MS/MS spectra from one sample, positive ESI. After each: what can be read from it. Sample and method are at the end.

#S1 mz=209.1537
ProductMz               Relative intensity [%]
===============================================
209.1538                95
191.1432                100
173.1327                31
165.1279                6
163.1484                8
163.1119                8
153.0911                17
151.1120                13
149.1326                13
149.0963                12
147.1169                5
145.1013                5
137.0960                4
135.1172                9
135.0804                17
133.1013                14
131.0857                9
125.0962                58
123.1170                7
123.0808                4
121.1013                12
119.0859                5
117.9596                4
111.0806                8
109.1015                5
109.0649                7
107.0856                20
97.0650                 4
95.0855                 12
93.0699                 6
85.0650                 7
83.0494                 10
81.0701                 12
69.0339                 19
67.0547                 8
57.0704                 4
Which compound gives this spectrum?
Ion formula C13H21O2+; adduct and structure open. Confidence 1.00. Elutes at 6.8 min.
Peak formulas, by exact mass: 57.0704 = C4H9+ loss of C9H12O2; 67.0547 = C5H7+ loss of C8H14O2; 69.0339 = C4H5O+ loss of C9H16O; 81.0701 = C6H9+ loss of C7H12O2; 83.0494 = C5H7O+ loss of C8H14O; 85.0650 = C5H9O+ loss of C8H12O; 93.0699 = C7H9+ loss of C6H12O2; 95.0855 = C7H11+ loss of C6H10O2; 107.0856 = C8H11+ loss of C5H10O2; 109.0649 = C7H9O+ loss of C6H12O; 109.1015 = C8H13+ loss of C5H8O2; 111.0806 = C7H11O+ loss of C6H10O; 119.0859 = C9H11+ loss of C4H10O2; 123.0808 = C8H11O+ loss of C5H10O; 123.1170 = C9H15+ loss of C4H6O2; 125.0962 = C8H13O+ loss of C5H8O; 131.0857 = C10H11+ loss of C3H10O2; 135.0804 = C9H11O+ loss of C4H10O; 145.1013 = C11H13+ loss of C2H8O2; 147.1169 = C11H15+ loss of C2H6O2; 149.0963 = C10H13O+ loss of C3H8O; 149.1326 = C11H17+ loss of C2H4O2; 151.1120 = C10H15O+ loss of C3H6O; 153.0911 = C9H13O2+ loss of C4H8; 163.1119 = C11H15O+ loss of C2H6O; 163.1484 = C12H19+ loss of CH2O2; 165.1279 = C11H17O+ loss of C2H4O; 173.1327 = C13H17+ loss of 2 H2O; 191.1432 = C13H19O+ loss of H2O; 209.1538 = C13H21O2+ precursor

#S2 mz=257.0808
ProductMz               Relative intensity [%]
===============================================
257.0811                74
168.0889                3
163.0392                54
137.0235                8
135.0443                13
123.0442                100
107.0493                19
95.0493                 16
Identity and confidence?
[M+H]+, C15H12O4, O=C1c2ccc(O)cc2OCC1c1ccc(O)cc1, Dihydrodaidzein [level 2]. (Isoflavonoids). Elutes at 6.8 min.
Peak formulas, by exact mass: 95.0493 = C6H7O+ (piece *c1ccc(O)cc1); 107.0493 = C7H7O+ loss of C8H6O3; 123.0442 = C7H7O2+ loss of C8H6O2; 135.0443 = C8H7O2+ loss of C7H6O2; 137.0235 = C7H5O3+ loss of C8H8O; 163.0392 = C9H7O3+ (piece *C1COc2cc(O)ccc2C1=O); 257.0811 = C15H13O4+ precursor

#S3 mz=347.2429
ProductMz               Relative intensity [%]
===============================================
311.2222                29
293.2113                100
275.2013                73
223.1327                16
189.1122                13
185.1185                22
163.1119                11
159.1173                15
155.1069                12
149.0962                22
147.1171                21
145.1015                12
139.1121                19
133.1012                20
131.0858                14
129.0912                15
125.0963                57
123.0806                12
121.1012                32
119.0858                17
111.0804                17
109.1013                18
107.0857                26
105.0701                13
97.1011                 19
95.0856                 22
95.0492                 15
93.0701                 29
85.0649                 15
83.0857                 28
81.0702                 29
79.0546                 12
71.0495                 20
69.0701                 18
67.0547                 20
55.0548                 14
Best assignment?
Likely formula C18H34O6 ([M+H]+, ion C18H35O6+). Confidence 0.98. Elutes at 6.8 min.
Peak formulas, by exact mass: 55.0548 = C4H7+; 67.0547 = C5H7+; 69.0701 = C5H9+; 71.0495 = C4H7O+; 79.0546 = C6H7+; 81.0702 = C6H9+; 83.0857 = C6H11+; 85.0649 = C5H9O+; 93.0701 = C7H9+; 95.0492 = C6H7O+; 95.0856 = C7H11+; 97.1011 = C7H13+; 105.0701 = C8H9+; 107.0857 = C8H11+; 109.1013 = C8H13+; 111.0804 = C7H11O+; 119.0858 = C9H11+; 123.0806 = C8H11O+; 125.0963 = C8H13O+; 129.0912 = C7H13O2+; 131.0858 = C10H11+; 139.1121 = C9H15O+; 145.1015 = C11H13+; 147.1171 = C11H15+; 149.0962 = C10H13O+ loss of C8H22O5; 155.1069 = C9H15O2+ loss of C9H20O4; 159.1173 = C12H15+ loss of C6H20O6; 163.1119 = C11H15O+ loss of C7H20O5; 185.1185 = C10H17O3+ loss of C8H18O3; 189.1122 = C9H17O4+ loss of C9H18O2; 275.2013 = C18H27O2+ loss of H8O4; 293.2113 = C18H29O3+ loss of 3 H2O; 311.2222 = C18H31O4+ loss of 2 H2O

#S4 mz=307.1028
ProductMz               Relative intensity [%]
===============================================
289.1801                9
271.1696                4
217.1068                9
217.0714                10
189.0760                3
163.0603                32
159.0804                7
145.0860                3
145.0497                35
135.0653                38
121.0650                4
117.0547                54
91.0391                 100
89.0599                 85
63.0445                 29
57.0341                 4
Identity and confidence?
Ion formula C12H19O9+; adduct and structure open. Class: Carboxylic acids and derivatives. Confidence 0.95. Elutes at 6.8 min.
Peak formulas, by exact mass: 63.0445 = C2H7O2+; 89.0599 = C4H9O2+; 91.0391 = C3H7O3+; 117.0547 = C5H9O3+ loss of C7H10O6; 135.0653 = C5H11O4+ loss of C7H8O5; 145.0497 = C6H9O4+ loss of C6H10O5; 159.0804 = C11H11O+ loss of CH8O8; 163.0603 = C6H11O5+ loss of C6H8O4; 217.0714 = C9H13O6+ loss of C3H6O3; 217.1068 = C10H17O5+ loss of C2H2O4

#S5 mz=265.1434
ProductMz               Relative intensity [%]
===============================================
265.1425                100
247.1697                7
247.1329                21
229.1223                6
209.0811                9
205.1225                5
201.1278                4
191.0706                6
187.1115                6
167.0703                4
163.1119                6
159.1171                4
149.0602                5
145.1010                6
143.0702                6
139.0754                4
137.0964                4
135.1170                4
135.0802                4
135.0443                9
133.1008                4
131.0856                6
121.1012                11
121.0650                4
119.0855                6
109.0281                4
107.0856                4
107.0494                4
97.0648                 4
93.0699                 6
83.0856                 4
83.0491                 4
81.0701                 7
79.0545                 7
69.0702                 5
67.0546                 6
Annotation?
Ion formula C15H21O4+; adduct and structure open. Confidence 0.99. Elutes at 6.8 min.
Peak formulas, by exact mass: 67.0546 = C5H7+ loss of C10H14O4; 69.0702 = C5H9+ loss of C10H12O4; 79.0545 = C6H7+ loss of C9H14O4; 81.0701 = C6H9+ loss of C9H12O4; 83.0491 = C5H7O+ loss of C10H14O3; 83.0856 = C6H11+ loss of C9H10O4; 93.0699 = C7H9+ loss of C8H12O4; 97.0648 = C6H9O+ loss of C9H12O3; 107.0494 = C7H7O+ loss of C8H14O3; 107.0856 = C8H11+ loss of C7H10O4; 109.0281 = C6H5O2+ loss of C9H16O2; 119.0855 = C9H11+ loss of C6H10O4; 121.0650 = C8H9O+ loss of C7H12O3; 131.0856 = C10H11+ loss of C5H10O4; 135.0443 = C8H7O2+ loss of C7H14O2; 135.0802 = C9H11O+ loss of C6H10O3; 137.0964 = C9H13O+ loss of C6H8O3; 139.0754 = C8H11O2+ loss of C7H10O2; 143.0702 = C7H11O3+ loss of C8H10O; 145.1010 = C11H13+ loss of C4H8O4; 149.0602 = C9H9O2+ loss of C6H12O2; 159.1171 = C12H15+ loss of C3H6O4; 163.1119 = C11H15O+ loss of C4H6O3; 167.0703 = C9H11O3+ loss of C6H10O; 187.1115 = C13H15O+ loss of C2H6O3; 191.0706 = C11H11O3+ loss of C4H10O; 201.1278 = C14H17O+ loss of CH2O2 + H2O; 205.1225 = C13H17O2+ loss of C2H4O2; 209.0811 = C11H13O4+ loss of C4H8; 229.1223 = C15H17O2+ loss of 2 H2O; 247.1329 = C15H19O3+ loss of H2O; 265.1425 = C15H21O4+ precursor

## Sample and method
Instrument: Q Exactive
Study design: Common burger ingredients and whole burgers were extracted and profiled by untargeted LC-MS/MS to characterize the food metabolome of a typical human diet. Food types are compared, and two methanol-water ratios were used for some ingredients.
Sample: method: reverse phase C18, positive ESI, Q Exactive; extract: methanol-water 1:1; material: Pickles
Data set: Burger ingredients common human diet
